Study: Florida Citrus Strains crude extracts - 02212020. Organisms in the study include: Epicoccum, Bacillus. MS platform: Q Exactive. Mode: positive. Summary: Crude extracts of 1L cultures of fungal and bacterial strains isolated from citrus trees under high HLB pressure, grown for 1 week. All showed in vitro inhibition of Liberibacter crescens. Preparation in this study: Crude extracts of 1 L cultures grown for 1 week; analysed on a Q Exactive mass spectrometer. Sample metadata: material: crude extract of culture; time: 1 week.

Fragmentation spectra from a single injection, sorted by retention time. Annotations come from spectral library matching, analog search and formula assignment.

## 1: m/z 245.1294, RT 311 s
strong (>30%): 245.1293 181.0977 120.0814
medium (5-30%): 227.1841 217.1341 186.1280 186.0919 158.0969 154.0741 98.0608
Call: Ion formula C14H17N2O2+; adduct and structure open. Confidence 1.00.
Fragment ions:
  98.0608 C5H8NO+
  120.0814 C8H10N+
  154.0741 C7H10N2O2+•
  158.0969 C11H12N+ (C3H5NO2 lost)
  181.0977 C9H13N2O2+ (C5H4 lost)
  186.0919 C12H12NO+ (C2H5NO lost)
  186.1280 C13H16N+ (CHNO2 lost)
  217.1341 C13H17N2O+ (CO lost)
  245.1293 precursor

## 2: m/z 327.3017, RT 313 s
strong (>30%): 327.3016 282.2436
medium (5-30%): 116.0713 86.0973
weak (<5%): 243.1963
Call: Ion formula C19H39N2O2+; adduct and structure open. Class: Fatty Acyls. Confidence 1.00.
Fragment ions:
  86.0973 C5H12N+
  116.0713 C5H10NO2+
  282.2436 C17H32NO2+ (C2H7N lost)
  327.3016 precursor

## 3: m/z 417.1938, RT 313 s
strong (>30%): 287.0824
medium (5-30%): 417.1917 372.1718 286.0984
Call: Ion formula C24H25N4O3+; adduct and structure open. Confidence 0.96.
Fragment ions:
  286.0984 C18H12N3O+
  287.0824 C18H11N2O2+
  372.1718 C23H22N3O2+ (CH3NO lost)
  417.1917 precursor

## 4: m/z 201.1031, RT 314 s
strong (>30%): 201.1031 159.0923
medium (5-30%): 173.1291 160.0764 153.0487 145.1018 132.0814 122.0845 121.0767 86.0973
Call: Ion formula C12H13N2O+; adduct and structure open. Confidence 0.99.
Fragment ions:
  121.0767 C7H9N2+ (C5H4O lost)
  122.0845 C7H10N2+•
  132.0814 C9H10N+ (C3H3NO lost)
  145.1018 C11H13+ (CN2O lost)
  159.0923 C10H11N2+ (C2H2O lost)
  160.0764 C10H10NO+ (C2H3N lost)
  201.1031 precursor

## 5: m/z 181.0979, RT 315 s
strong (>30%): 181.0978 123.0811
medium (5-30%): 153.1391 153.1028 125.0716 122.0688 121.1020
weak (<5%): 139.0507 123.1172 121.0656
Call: Ion formula C9H13N2O2+; adduct and structure open. Confidence 0.94.
Fragment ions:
  121.0656 C8H9O+ (CH4N2O lost)
  123.0811 C8H11O+ (CH2N2O lost)
  125.0716 C6H9N2O+ (C3H4O lost)
  139.0507 C6H7N2O2+ (C3H6 lost)
  153.1028 C8H13N2O+ (CO lost)
  181.0978 precursor

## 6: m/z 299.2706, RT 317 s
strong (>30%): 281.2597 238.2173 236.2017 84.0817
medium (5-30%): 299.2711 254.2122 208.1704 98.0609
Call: Ion formula C17H35N2O2+; adduct and structure open. Confidence 0.95.
Fragment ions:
  84.0817 C5H10N+
  98.0609 C5H8NO+
  236.2017 C15H26NO+ (C2H9NO lost)
  238.2173 C15H28NO+ (C2H7NO lost)
  254.2122 C15H28NO2+ (C2H7N lost)
  281.2597 C17H33N2O+ (H2O lost)
  299.2711 precursor

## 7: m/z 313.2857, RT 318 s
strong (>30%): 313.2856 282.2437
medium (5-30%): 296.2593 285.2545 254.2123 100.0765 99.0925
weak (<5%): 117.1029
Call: Likely formula C18H36N2O2 ([M+H]+, ion C18H37N2O2+). Confidence 0.95.
Fragment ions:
  99.0925 C5H11N2+
  100.0765 C5H10NO+
  117.1029 C5H13N2O+
  254.2123 C15H28NO2+ (C3H9N lost)
  282.2437 C17H32NO2+ (CH5N lost)
  285.2545 C16H33N2O2+ (C2H4 lost)
  296.2593 C18H34NO2+ (NH3 lost)
  313.2856 precursor

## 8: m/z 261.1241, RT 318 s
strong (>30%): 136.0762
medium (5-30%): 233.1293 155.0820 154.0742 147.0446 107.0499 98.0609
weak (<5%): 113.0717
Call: Formula C14H16N2O3, ion [M+H]+. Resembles cyclo(tyrosyl-prolyl) (O=C1C(Cc2ccc(O)cc2)N=C(O)C2CCCN12) but not peak for peak; possibly an isomer. Belongs to Organic acids and derivatives / Carboxylic acids and derivatives.
Fragment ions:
  98.0609 C5H8NO+
  107.0499 C7H7O+
  113.0717 C5H9N2O+
  136.0762 C8H10NO+
  147.0446 C9H7O2+
  155.0820 C7H11N2O2+
  233.1293 C13H17N2O2+ (CO lost)

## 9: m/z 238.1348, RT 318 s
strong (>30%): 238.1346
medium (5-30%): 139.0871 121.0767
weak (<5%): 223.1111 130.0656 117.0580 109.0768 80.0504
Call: Likely formula C15H15N3 ([M+H]+, ion C15H16N3+). Class: Indoles and derivatives. Confidence 1.00.
Fragment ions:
  80.0504 C5H6N+
  109.0768 C6H9N2+
  121.0767 C7H9N2+
  130.0656 C9H8N+
  238.1346 precursor
Structure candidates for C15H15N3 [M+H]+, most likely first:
  Cc1cnc(Cc2c[nH]c3ccccc23)c(C)n1 (in silico) 0.08
  Cc1cnc(C)c(Cc2c[nH]c3ccccc23)n1 (in silico) 0.07
  something else 0.85

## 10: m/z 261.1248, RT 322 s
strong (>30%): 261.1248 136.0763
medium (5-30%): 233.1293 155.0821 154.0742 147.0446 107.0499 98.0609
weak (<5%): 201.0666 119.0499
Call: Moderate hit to cyclo(tyrosyl-prolyl), O=C1C(Cc2ccc(O)cc2)N=C(O)C2CCCN12; C14H16N2O3 as [M+H]+. The formula is firmer than the structure. Class: Organic acids and derivatives / Carboxylic acids and derivatives.
Fragment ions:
  98.0609 C5H8NO+
  107.0499 C7H7O+
  119.0499 C8H7O+
  136.0763 C8H10NO+
  147.0446 C9H7O2+
  155.0821 C7H11N2O2+
  233.1293 C13H17N2O2+ (CO lost)
  261.1248 precursor

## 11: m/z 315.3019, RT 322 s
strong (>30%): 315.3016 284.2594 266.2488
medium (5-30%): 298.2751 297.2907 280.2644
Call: Likely formula C18H38N2O2 ([M+H]+, ion C18H39N2O2+). Confidence 0.97.
Fragment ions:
  266.2488 C17H32NO+ (CH7NO lost)
  280.2644 C18H34NO+ (H2O + NH3 lost)
  284.2594 C17H34NO2+ (CH5N lost)
  297.2907 C18H37N2O+ (H2O lost)
  298.2751 C18H36NO2+ (NH3 lost)
  315.3016 precursor

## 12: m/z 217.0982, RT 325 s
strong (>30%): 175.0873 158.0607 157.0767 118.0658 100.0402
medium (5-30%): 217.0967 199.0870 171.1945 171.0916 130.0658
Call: Ion formula C12H13N2O2+; adduct and structure open. Confidence 1.00.
Fragment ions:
  100.0402 C4H6NO2+
  118.0658 C8H8N+ (C4H5NO2 lost)
  130.0658 C9H8N+ (C3H5NO2 lost)
  157.0767 C10H9N2+ (C2H4O2 lost)
  158.0607 C10H8NO+ (C2H5NO lost)
  175.0873 C10H11N2O+ (C2H2O lost)
  199.0870 C12H11N2O+ (H2O lost)
  217.0967 precursor

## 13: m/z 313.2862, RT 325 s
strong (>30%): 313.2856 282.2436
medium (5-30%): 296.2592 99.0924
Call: Likely formula C18H36N2O2 ([M+H]+, ion C18H37N2O2+). Confidence 0.96.
Fragment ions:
  99.0924 C5H11N2+
  282.2436 C17H32NO2+ (CH5N lost)
  296.2592 C18H34NO2+ (NH3 lost)
  313.2856 precursor

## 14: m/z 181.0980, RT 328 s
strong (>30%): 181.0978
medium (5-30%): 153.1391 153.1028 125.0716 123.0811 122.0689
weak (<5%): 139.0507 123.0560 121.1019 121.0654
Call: Ion formula C9H13N2O2+; adduct and structure open. Confidence 0.94.
Fragment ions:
  121.0654 C8H9O+ (CH4N2O lost)
  123.0560 C6H7N2O+ (C3H6O lost)
  123.0811 C8H11O+ (CH2N2O lost)
  125.0716 C6H9N2O+ (C3H4O lost)
  139.0507 C6H7N2O2+ (C3H6 lost)
  153.1028 C8H13N2O+ (CO lost)
  181.0978 precursor

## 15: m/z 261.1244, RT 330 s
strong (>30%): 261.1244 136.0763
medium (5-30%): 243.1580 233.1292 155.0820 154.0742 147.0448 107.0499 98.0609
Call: Formula C14H16N2O3, ion [M+H]+. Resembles cyclo(tyrosyl-prolyl) (c1cc(CC2N=C(O)C3CCCN3C2=O)ccc1O) but not peak for peak; possibly an isomer. Class: Carboxylic acids and derivatives.
Fragment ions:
  98.0609 C5H8NO+
  107.0499 C7H7O+
  136.0763 C8H10NO+
  147.0448 C9H7O2+
  155.0820 C7H11N2O2+
  233.1292 C13H17N2O2+ (CO lost)
  261.1244 precursor

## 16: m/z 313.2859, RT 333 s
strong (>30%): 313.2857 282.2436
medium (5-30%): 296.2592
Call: Likely formula C18H36N2O2 ([M+H]+, ion C18H37N2O2+). Confidence 0.97.
Fragment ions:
  282.2436 C17H32NO2+ (CH5N lost)
  296.2592 C18H34NO2+ (NH3 lost)
  313.2857 precursor

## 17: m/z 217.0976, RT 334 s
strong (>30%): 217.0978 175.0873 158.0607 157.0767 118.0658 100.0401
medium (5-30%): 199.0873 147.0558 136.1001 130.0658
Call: Ion formula C12H13N2O2+; adduct and structure open. Confidence 1.00.
Fragment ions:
  100.0401 C4H6NO2+
  118.0658 C8H8N+ (C4H5NO2 lost)
  130.0658 C9H8N+ (C3H5NO2 lost)
  147.0558 C8H7N2O+ (C4H6O lost)
  157.0767 C10H9N2+ (C2H4O2 lost)
  158.0607 C10H8NO+ (C2H5NO lost)
  175.0873 C10H11N2O+ (C2H2O lost)
  199.0873 C12H11N2O+ (H2O lost)
  217.0978 precursor

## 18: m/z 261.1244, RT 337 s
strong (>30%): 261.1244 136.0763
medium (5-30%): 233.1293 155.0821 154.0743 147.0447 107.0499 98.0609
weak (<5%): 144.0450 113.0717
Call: Level 3: C14H16N2O3 | [M+H]+ | cyclo(tyrosyl-prolyl) or isomer | O=C1C(Cc2ccc(O)cc2)N=C(O)C2CCCN12. (Organic acids and derivatives > Carboxylic acids and derivatives).
Fragment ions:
  98.0609 C5H8NO+
  107.0499 C7H7O+
  113.0717 C5H9N2O+
  136.0763 C8H10NO+
  147.0447 C9H7O2+
  155.0821 C7H11N2O2+
  233.1293 C13H17N2O2+ (CO lost)
  261.1244 precursor

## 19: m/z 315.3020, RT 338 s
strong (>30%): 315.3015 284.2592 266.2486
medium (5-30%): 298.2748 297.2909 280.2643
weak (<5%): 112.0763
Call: Likely formula C18H38N2O2 ([M+H]+, ion C18H39N2O2+). Confidence 0.97.
Fragment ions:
  112.0763 C6H10NO+
  266.2486 C17H32NO+ (CH7NO lost)
  280.2643 C18H34NO+ (H2O + NH3 lost)
  284.2592 C17H34NO2+ (CH5N lost)
  297.2909 C18H37N2O+ (H2O lost)
  298.2748 C18H36NO2+ (NH3 lost)
  315.3015 precursor

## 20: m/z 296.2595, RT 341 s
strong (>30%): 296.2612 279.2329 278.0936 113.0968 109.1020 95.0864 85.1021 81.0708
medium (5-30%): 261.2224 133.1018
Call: Ion formula C18H34NO2+; adduct and structure open. Confidence 1.00.
Fragment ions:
  81.0708 C6H9+
  85.1021 C6H13+
  95.0864 C7H11+
  109.1020 C8H13+
  113.0968 C7H13O+
  133.1018 C10H13+
  261.2224 C18H29O+ (H2O + NH3 lost)
  279.2329 C18H31O2+ (NH3 lost)
  296.2612 precursor

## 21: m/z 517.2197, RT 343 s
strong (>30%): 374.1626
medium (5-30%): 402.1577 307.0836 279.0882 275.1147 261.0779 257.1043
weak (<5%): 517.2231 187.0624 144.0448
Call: Unknown.

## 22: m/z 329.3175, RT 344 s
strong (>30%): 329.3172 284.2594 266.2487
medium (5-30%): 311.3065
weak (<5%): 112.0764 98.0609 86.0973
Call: Likely formula C19H40N2O2 ([M+H]+, ion C19H41N2O2+). Class: Fatty Acyls. Confidence 0.85.
Fragment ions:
  86.0973 C5H12N+
  98.0609 C5H8NO+
  112.0764 C6H10NO+
  266.2487 C17H32NO+ (C2H9NO lost)
  284.2594 C17H34NO2+ (C2H7N lost)
  311.3065 C19H39N2O+ (H2O lost)
  329.3172 precursor

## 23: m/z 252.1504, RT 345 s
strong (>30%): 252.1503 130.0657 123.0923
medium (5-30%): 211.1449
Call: Likely formula C16H17N3 ([M+H]+, ion C16H18N3+). Class: Indoles and derivatives. Confidence 0.99.
Fragment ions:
  123.0923 C7H11N2+
  130.0657 C9H8N+
  252.1503 precursor

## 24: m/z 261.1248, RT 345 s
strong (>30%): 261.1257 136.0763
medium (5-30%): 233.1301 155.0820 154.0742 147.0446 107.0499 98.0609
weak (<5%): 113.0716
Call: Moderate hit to cyclo(tyrosyl-prolyl), O=C1C(Cc2ccc(O)cc2)N=C(O)C2CCCN12; C14H16N2O3 as [M+H]+. The formula is firmer than the structure. Compound class: Organic acids and derivatives / Carboxylic acids and derivatives.
Fragment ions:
  98.0609 C5H8NO+
  107.0499 C7H7O+
  113.0716 C5H9N2O+
  136.0763 C8H10NO+
  147.0446 C9H7O2+
  155.0820 C7H11N2O2+
  233.1301 C13H17N2O2+ (CO lost)
  261.1257 precursor

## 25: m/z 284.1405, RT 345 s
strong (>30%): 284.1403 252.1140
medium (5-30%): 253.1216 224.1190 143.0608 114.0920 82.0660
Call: Likely formula C16H17N3O2 ([M+H]+, ion C16H18N3O2+). Confidence 0.86.
Fragment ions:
  82.0660 C5H8N+
  114.0920 C6H12NO+
  143.0608 C9H7N2+
  224.1190 C14H14N3+ (C2H4O2 lost)
  252.1140 C15H14N3O+ (CH4O lost)
  284.1403 precursor

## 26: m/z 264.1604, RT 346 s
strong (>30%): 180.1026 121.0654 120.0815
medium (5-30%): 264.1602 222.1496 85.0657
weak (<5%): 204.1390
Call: Likely formula C15H21NO3 ([M+H]+, ion C15H22NO3+). Class: Carboxylic acids and derivatives. Confidence 0.99.
Fragment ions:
  85.0657 C5H9O+
  120.0815 C8H10N+
  121.0654 C8H9O+
  180.1026 C10H14NO2+ (C5H8O lost)
  204.1390 C13H18NO+ (C2H4O2 lost)
  222.1496 C13H20NO2+ (C2H2O lost)
  264.1602 precursor

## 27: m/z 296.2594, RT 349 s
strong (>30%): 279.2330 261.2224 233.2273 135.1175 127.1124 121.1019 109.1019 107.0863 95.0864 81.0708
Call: Ion formula C18H34NO2+; adduct and structure open. Confidence 1.00.
Fragment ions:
  81.0708 C6H9+
  95.0864 C7H11+
  107.0863 C8H11+
  109.1019 C8H13+
  121.1019 C9H13+
  127.1124 C8H15O+
  135.1175 C10H15+
  233.2273 C17H29+ (CH5NO2 lost)
  261.2224 C18H29O+ (H2O + NH3 lost)
  279.2330 C18H31O2+ (NH3 lost)

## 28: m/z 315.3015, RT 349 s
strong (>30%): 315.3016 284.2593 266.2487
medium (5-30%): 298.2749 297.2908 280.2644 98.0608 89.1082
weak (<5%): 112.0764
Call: Likely formula C18H38N2O2 ([M+H]+, ion C18H39N2O2+). Confidence 0.97.
Fragment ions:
  89.1082 C4H13N2+
  98.0608 C5H8NO+
  112.0764 C6H10NO+
  266.2487 C17H32NO+ (CH7NO lost)
  280.2644 C18H34NO+ (H2O + NH3 lost)
  284.2593 C17H34NO2+ (CH5N lost)
  297.2908 C18H37N2O+ (H2O lost)
  298.2749 C18H36NO2+ (NH3 lost)
  315.3016 precursor

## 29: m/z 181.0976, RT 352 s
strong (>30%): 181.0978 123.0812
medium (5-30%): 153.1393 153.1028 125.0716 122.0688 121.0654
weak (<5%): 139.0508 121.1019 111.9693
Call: Ion formula C9H13N2O2+; adduct and structure open. Confidence 0.94.
Fragment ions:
  121.0654 C8H9O+ (CH4N2O lost)
  123.0812 C8H11O+ (CH2N2O lost)
  125.0716 C6H9N2O+ (C3H4O lost)
  139.0508 C6H7N2O2+ (C3H6 lost)
  153.1028 C8H13N2O+ (CO lost)
  181.0978 precursor

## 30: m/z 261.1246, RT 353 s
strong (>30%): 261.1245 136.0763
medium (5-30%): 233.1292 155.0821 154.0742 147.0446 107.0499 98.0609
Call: [M+H]+, C14H16N2O3, O=C1C(Cc2ccc(O)cc2)N=C(O)C2CCCN12, cyclo(tyrosyl-prolyl) [level 2]. Class: Carboxylic acids and derivatives.
Fragment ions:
  98.0609 C5H8NO+
  107.0499 C7H7O+ hydroxybenzyl
  136.0763 C8H10NO+ tyrosine immonium
  147.0446 C9H7O2+
  155.0821 C7H11N2O2+
  233.1292 C13H17N2O2+ (CO lost)
  261.1245 precursor

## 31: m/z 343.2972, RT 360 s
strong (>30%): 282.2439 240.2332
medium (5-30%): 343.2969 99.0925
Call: Ion formula C19H39N2O3+; adduct and structure open. Confidence 1.00.
Fragment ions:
  99.0925 C5H11N2+
  240.2332 C15H30NO+
  282.2439 C17H32NO2+ (C2H7NO lost)
  343.2969 precursor

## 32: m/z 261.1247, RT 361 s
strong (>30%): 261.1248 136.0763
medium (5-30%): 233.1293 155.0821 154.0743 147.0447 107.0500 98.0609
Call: [M+H]+ of cyclo(tyrosyl-prolyl) (C14H16N2O3); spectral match. O=C1C(Cc2ccc(O)cc2)N=C(O)C2CCCN12. Class: Organic acids and derivatives > Carboxylic acids and derivatives.
Fragment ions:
  98.0609 C5H8NO+
  107.0500 C7H7O+ hydroxybenzyl
  136.0763 C8H10NO+ tyrosine immonium
  147.0447 C9H7O2+
  155.0821 C7H11N2O2+
  233.1293 C13H17N2O2+ (CO lost)
  261.1248 precursor

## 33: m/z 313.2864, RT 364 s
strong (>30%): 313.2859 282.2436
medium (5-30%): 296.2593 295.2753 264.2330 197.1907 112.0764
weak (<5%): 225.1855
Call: Likely formula C18H36N2O2 ([M+H]+, ion C18H37N2O2+). Confidence 0.93.
Fragment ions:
  112.0764 C6H10NO+
  197.1907 C13H25O+
  225.1855 C14H25O2+ (C4H12N2 lost)
  264.2330 C17H30NO+ (CH7NO lost)
  282.2436 C17H32NO2+ (CH5N lost)
  295.2753 C18H35N2O+ (H2O lost)
  296.2593 C18H34NO2+ (NH3 lost)
  313.2859 precursor

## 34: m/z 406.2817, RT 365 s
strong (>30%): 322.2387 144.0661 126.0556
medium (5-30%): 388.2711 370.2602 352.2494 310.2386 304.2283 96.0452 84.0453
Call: Likely formula C20H39NO7 ([M+H]+, ion C20H40NO7+). Confidence 0.99.
Fragment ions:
  84.0453 C4H6NO+
  96.0452 C5H6NO+
  126.0556 C6H8NO2+
  144.0661 C6H10NO3+
  304.2283 C19H30NO2+
  310.2386 C18H32NO3+ (C2H8O4 lost)
  322.2387 C19H32NO3+ (CH8O4 lost)
  352.2494 C20H34NO4+ (3 H2O lost)
  370.2602 C20H36NO5+ (2 H2O lost)
  388.2711 C20H38NO6+ (H2O lost)
Structure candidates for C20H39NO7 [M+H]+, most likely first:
  CCCCCCCCCCCC(O)CC(=O)NC(C=O)C(O)C(O)C(O)CO 0.15
  CCCCCCCCCCCC(O)CC(=O)NC1C(O)OC(CO)C(O)C1O (in silico) 0.06
  CCCCCCCCCCCCC(O)C(=O)NC(C=O)C(O)C(O)C(O)CO 0.04
  something else 0.75

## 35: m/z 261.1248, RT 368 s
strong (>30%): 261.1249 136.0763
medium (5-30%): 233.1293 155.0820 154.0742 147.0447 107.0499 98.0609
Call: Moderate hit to cyclo(tyrosyl-prolyl), C1(Cc2ccc(O)cc2)N=C(O)C2CCCN2C1=O; C14H16N2O3 as [M+H]+. The formula is firmer than the structure. Belongs to Organic acids and derivatives / Carboxylic acids and derivatives.
Fragment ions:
  98.0609 C5H8NO+
  107.0499 C7H7O+
  136.0763 C8H10NO+
  147.0447 C9H7O2+
  155.0820 C7H11N2O2+
  233.1293 C13H17N2O2+ (CO lost)
  261.1249 precursor

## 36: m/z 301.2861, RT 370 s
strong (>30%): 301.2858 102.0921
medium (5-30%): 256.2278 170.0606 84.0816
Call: Ion formula C17H37N2O2+; adduct and structure open. Confidence 0.99.
Fragment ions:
  84.0816 C5H10N+
  102.0921 C5H12NO+
  256.2278 C15H30NO2+ (C2H7N lost)
  301.2858 precursor

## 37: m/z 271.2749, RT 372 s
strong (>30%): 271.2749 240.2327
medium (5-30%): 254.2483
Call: Ion formula C16H35N2O+; adduct and structure open. Confidence 1.00.
Fragment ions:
  240.2327 C15H30NO+ (CH5N lost)
  254.2483 C16H32NO+ (NH3 lost)
  271.2749 precursor

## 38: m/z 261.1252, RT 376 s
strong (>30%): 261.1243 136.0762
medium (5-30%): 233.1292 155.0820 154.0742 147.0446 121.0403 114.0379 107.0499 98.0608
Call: Formula C14H16N2O3, ion [M+H]+. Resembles cyclo(tyrosyl-prolyl) (O=C1C(Cc2ccc(O)cc2)N=C(O)C2CCCN12) but not peak for peak; possibly an isomer. (Organic acids and derivatives > Carboxylic acids and derivatives).
Fragment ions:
  98.0608 C5H8NO+
  107.0499 C7H7O+
  136.0762 C8H10NO+
  147.0446 C9H7O2+
  155.0820 C7H11N2O2+
  233.1292 C13H17N2O2+ (CO lost)
  261.1243 precursor
